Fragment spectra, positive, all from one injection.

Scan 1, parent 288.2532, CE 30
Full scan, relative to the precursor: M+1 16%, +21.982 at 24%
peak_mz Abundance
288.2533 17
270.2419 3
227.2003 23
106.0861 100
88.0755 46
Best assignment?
C16H33NO3, seen as [M+H]+. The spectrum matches Lauryl diethanolamide, CCCCCCCCCCCC(=O)N(CCO)CCO (MSI level 2). Chain isomers are possible. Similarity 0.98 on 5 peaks. It comes off at 23.7 min.
Assigned peaks: m/z 88.0755 C4H10NO+ | m/z 106.0861 C4H12NO2+ loss of C12H22O | m/z 227.2003 C14H27O2+ loss of C2H7NO | m/z 270.2419 C16H32NO2+ loss of H2O | m/z 288.2533 precursor

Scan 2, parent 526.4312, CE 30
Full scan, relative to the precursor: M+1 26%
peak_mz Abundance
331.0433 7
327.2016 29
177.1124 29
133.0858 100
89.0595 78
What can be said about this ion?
Ion C27H60NO8+, likely [M+NH4]+ of C27H56O8; structure open. Class: Organooxygen compounds. It comes off at 23.7 min.
Ranked candidates for C27H56O8 [M+NH4]+: CCCCCCCCCCCCCOCCOCCOCCOCCOCCOCCOCCO: 19% | CCCCCCCCCCCC(C)OCCOCCOCCOCCOCCOCCOCCO (in silico): 10% | other: 71%
Assigned peaks: m/z 327.2016 C14H31O8+ loss of C13H29N

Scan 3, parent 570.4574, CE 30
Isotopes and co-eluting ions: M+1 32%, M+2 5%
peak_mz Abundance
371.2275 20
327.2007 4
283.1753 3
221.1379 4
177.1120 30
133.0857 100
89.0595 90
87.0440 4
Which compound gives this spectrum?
Ion C29H64NO9+, likely [M+NH4]+ of C29H60O9; structure open. Class: Organooxygen compounds. It comes off at 23.7 min.
Ranked candidates for C29H60O9 [M+NH4]+: CCCCCCCCCCCC(C)OCCOCCOCCOCCOCCOCCOCCOCCO: 26% | CCCCCCCCCCCCCOCCOCCOCCOCCOCCOCCOCCOCCO: 14% | CCCCCCCCCCC(CC)OCCOCCOCCOCCOCCOCCOCCOCCO (in silico): 4% | CCCCCCC(CCCCCC)OCCOCCOCCOCCOCCOCCOCCOCCO (in silico): 3% | other: 53%
Assigned peaks: m/z 89.0595 C4H9O2+ | m/z 133.0857 C6H13O3+ | m/z 177.1120 C8H17O4+ | m/z 371.2275 C16H35O9+ loss of C13H29N

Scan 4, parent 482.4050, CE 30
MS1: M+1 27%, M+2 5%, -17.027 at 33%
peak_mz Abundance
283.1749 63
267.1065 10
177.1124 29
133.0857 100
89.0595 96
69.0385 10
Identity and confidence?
Ion C25H56NO7+, likely [M+NH4]+ of C25H52O7; structure open. It comes off at 23.7 min.
Ranked candidates for C25H52O7 [M+NH4]+: CCCCCCCCCCCCCOCCOCCOCCOCCOCCOCCO: 28% | CCCCCCCCCCCC(C)OCCOCCOCCOCCOCCOCCO (in silico): 6% | other: 66%
Assigned peaks: m/z 283.1749 C12H27O7+ loss of C13H29N

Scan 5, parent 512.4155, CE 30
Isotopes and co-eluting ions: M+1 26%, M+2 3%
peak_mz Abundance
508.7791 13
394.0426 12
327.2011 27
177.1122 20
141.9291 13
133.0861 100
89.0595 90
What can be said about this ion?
Ion C26H58NO8+, likely [M+NH4]+ of C26H54O8; structure open. Class: Organooxygen compounds. It comes off at 23.7 min.
Ranked candidates for C26H54O8 [M+NH4]+: Dodecylheptaglycol, CCCCCCCCCCCCOCCOCCOCCOCCOCCOCCOCCO: 30% | CCCCCCCCCCC(C)OCCOCCOCCOCCOCCOCCOCCO (in silico): 5% | other: 65%
Assigned peaks: m/z 89.0595 C4H9O2+ | m/z 133.0861 C6H13O3+ | m/z 177.1122 C8H17O4+ | m/z 327.2011 C14H31O8+ loss of C12H27N

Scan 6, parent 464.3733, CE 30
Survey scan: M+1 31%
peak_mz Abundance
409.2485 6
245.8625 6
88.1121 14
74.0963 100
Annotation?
Ion formula C28H50NO4+; adduct and structure open. It comes off at 23.7 min.
Assigned peaks: m/z 74.0963 C4H12N+ | m/z 88.1121 C5H14N+

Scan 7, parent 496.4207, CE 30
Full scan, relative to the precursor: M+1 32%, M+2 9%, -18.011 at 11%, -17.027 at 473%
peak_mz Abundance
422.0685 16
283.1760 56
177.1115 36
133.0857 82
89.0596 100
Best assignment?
Ion C26H58NO7+, likely [M+NH4]+ of C26H54O7; structure open. It comes off at 23.7 min.
Ranked candidates for C26H54O7 [M+NH4]+: 3,6,9,12,15,18-Hexaoxadotriacontan-1-ol, CCCCCCCCCCCCCCOCCOCCOCCOCCOCCOCCO: 30% | CCCCCCCCCCCCC(C)OCCOCCOCCOCCOCCOCCO (in silico): 7% | other: 63%

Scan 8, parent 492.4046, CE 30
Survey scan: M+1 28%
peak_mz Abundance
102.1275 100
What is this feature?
Best ion formula, uncertain: C30H54NO4+. It comes off at 23.8 min.
Assigned peaks: m/z 102.1275 C6H16N+

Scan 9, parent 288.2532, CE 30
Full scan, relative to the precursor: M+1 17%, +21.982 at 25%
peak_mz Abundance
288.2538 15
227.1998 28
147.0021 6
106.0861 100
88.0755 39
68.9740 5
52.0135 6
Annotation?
[M+H]+ of C16H33NO3: Lauryl diethanolamide, CCCCCCCCCCCC(=O)N(CCO)CCO, or an isomer much like it. Class: Fatty Acyls. It comes off at 23.8 min.
Ranked candidates for C16H33NO3 [M+H]+: Lauryl diethanolamide, CCCCCCCCCCCC(=O)N(CCO)CCO: 16% | other: 84%
Assigned peaks: m/z 88.0755 C4H10NO+ | m/z 106.0861 C4H12NO2+ loss of C12H22O | m/z 227.1998 C14H27O2+ loss of C2H7NO | m/z 288.2538 precursor

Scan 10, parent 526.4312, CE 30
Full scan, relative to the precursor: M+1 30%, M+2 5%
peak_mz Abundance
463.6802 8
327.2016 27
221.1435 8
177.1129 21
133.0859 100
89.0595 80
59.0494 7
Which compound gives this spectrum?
Ion C27H60NO8+, likely [M+NH4]+ of C27H56O8; structure open. Class: Organooxygen compounds. It comes off at 23.8 min.
Ranked candidates for C27H56O8 [M+NH4]+: CCCCCCCCCCCCCOCCOCCOCCOCCOCCOCCOCCO: 19% | CCCCCCCCCCCC(C)OCCOCCOCCOCCOCCOCCOCCO (in silico): 10% | other: 71%
Assigned peaks: m/z 59.0494 C3H7O+ | m/z 327.2016 C14H31O8+ loss of C13H29N

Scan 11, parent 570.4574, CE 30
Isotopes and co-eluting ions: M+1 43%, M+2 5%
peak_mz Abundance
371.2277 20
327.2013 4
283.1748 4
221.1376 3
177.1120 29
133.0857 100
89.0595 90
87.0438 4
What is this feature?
Ion C29H64NO9+, likely [M+NH4]+ of C29H60O9; structure open. Class: Organooxygen compounds. It comes off at 23.8 min.
Ranked candidates for C29H60O9 [M+NH4]+: CCCCCCCCCCCC(C)OCCOCCOCCOCCOCCOCCOCCOCCO: 26% | CCCCCCCCCCCCCOCCOCCOCCOCCOCCOCCOCCOCCO: 14% | CCCCCCCCCCC(CC)OCCOCCOCCOCCOCCOCCOCCOCCO (in silico): 4% | CCCCCCC(CCCCCC)OCCOCCOCCOCCOCCOCCOCCOCCO (in silico): 3% | other: 53%
Assigned peaks: m/z 87.0438 C4H7O2+ | m/z 89.0595 C4H9O2+ | m/z 133.0857 C6H13O3+ | m/z 177.1120 C8H17O4+ | m/z 327.2013 C14H31O8+ | m/z 371.2277 C16H35O9+ loss of C13H29N

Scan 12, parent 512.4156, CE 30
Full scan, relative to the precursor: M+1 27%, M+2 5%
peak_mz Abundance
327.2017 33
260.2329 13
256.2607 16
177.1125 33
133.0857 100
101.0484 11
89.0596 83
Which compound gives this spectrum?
Ion C26H58NO8+, likely [M+NH4]+ of C26H54O8; structure open. Class: Organooxygen compounds. It comes off at 23.8 min.
Ranked candidates for C26H54O8 [M+NH4]+: Dodecylheptaglycol, CCCCCCCCCCCCOCCOCCOCCOCCOCCOCCOCCO: 30% | CCCCCCCCCCC(C)OCCOCCOCCOCCOCCOCCOCCO (in silico): 5% | other: 65%
Assigned peaks: m/z 89.0596 C4H9O2+ | m/z 133.0857 C6H13O3+ | m/z 177.1125 C8H17O4+ | m/z 327.2017 C14H31O8+ loss of C12H27N

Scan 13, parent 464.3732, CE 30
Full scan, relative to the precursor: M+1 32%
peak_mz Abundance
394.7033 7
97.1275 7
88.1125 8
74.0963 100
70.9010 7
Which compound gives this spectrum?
Ion formula C28H50NO4+; adduct and structure open. It comes off at 23.8 min.
Assigned peaks: m/z 74.0963 C4H12N+ | m/z 88.1125 C5H14N+

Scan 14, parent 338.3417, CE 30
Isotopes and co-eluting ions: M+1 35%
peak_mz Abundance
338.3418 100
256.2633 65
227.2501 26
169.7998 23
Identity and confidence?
Ion formula C22H44NO+; adduct and structure open. It comes off at 23.8 min.
Assigned peaks: m/z 256.2633 C16H34NO+ loss of C6H10 | m/z 338.3418 precursor

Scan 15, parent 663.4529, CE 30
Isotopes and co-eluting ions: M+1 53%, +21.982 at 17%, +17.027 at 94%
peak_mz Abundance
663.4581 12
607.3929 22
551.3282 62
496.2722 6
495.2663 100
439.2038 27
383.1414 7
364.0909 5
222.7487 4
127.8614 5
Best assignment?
Level 2: Tris(2,4-di-tert-butylphenyl)phosphate | C42H63O4P | [M+H]+ | CC(C)(C)c1ccc(OP(=O)(Oc2ccc(C(C)(C)C)cc2C(C)(C)C)Oc2ccc(C(C)(C)C)cc2C(C)(C)C)c(C(C)(C)C)c1. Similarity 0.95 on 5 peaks. It comes off at 23.9 min.
Assigned peaks: m/z 439.2038 C26H32O4P+ | m/z 495.2663 C30H40O4P+ loss of C12H24 | m/z 551.3282 C34H48O4P+ loss of C8H16 | m/z 663.4581 precursor

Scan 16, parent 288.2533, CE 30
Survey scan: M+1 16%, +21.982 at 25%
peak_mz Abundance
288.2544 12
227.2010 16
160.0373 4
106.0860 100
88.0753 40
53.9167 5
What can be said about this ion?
[M+H]+ of C16H33NO3: Lauryl diethanolamide, CCCCCCCCCCCC(=O)N(CCO)CCO, or an isomer much like it. Class: Fatty Acyls. It comes off at 23.9 min.
Ranked candidates for C16H33NO3 [M+H]+: Lauryl diethanolamide, CCCCCCCCCCCC(=O)N(CCO)CCO: 16% | other: 84%
Assigned peaks: m/z 88.0753 C4H10NO+ | m/z 106.0860 C4H12NO2+ loss of C12H22O | m/z 227.2010 C14H27O2+ loss of C2H7NO | m/z 288.2544 precursor

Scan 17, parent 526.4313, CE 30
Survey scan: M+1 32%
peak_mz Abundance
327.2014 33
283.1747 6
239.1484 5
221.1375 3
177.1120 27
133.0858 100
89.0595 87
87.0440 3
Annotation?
Ion C27H60NO8+, likely [M+NH4]+ of C27H56O8; structure open. It comes off at 23.9 min.
Ranked candidates for C27H56O8 [M+NH4]+: CCCCCCCCCCCCCOCCOCCOCCOCCOCCOCCOCCO: 19% | CCCCCCCCCCCC(C)OCCOCCOCCOCCOCCOCCOCCO (in silico): 10% | other: 71%
Assigned peaks: m/z 239.1484 C10H23O6+ | m/z 283.1747 C12H27O7+ | m/z 327.2014 C14H31O8+ loss of C13H29N

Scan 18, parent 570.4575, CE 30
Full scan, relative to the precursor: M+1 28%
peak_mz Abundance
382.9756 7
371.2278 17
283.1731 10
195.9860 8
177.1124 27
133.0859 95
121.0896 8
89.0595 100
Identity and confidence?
Ion C29H64NO9+, likely [M+NH4]+ of C29H60O9; structure open. It comes off at 23.9 min.
Ranked candidates for C29H60O9 [M+NH4]+: CCCCCCCCCCCC(C)OCCOCCOCCOCCOCCOCCOCCOCCO: 26% | CCCCCCCCCCCCCOCCOCCOCCOCCOCCOCCOCCOCCO: 14% | CCCCCCCCCCC(CC)OCCOCCOCCOCCOCCOCCOCCOCCO (in silico): 4% | CCCCCCC(CCCCCC)OCCOCCOCCOCCOCCOCCOCCOCCO (in silico): 3% | other: 53%
Assigned peaks: m/z 89.0595 C4H9O2+ | m/z 133.0859 C6H13O3+ | m/z 177.1124 C8H17O4+ | m/z 371.2278 C16H35O9+ loss of C13H29N

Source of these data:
Source: Caenorhabditis elegans
Acquired on: Thermo Orbitrap ID-X Tribrid
Time: day 1 adult
Genotype: osm-8(dr170) mutant
Method: positive mode lipidomics, C18
Material: whole worms (day 1 adults)
Medium: NGM plates with OP50, 51 mM NaCl
Run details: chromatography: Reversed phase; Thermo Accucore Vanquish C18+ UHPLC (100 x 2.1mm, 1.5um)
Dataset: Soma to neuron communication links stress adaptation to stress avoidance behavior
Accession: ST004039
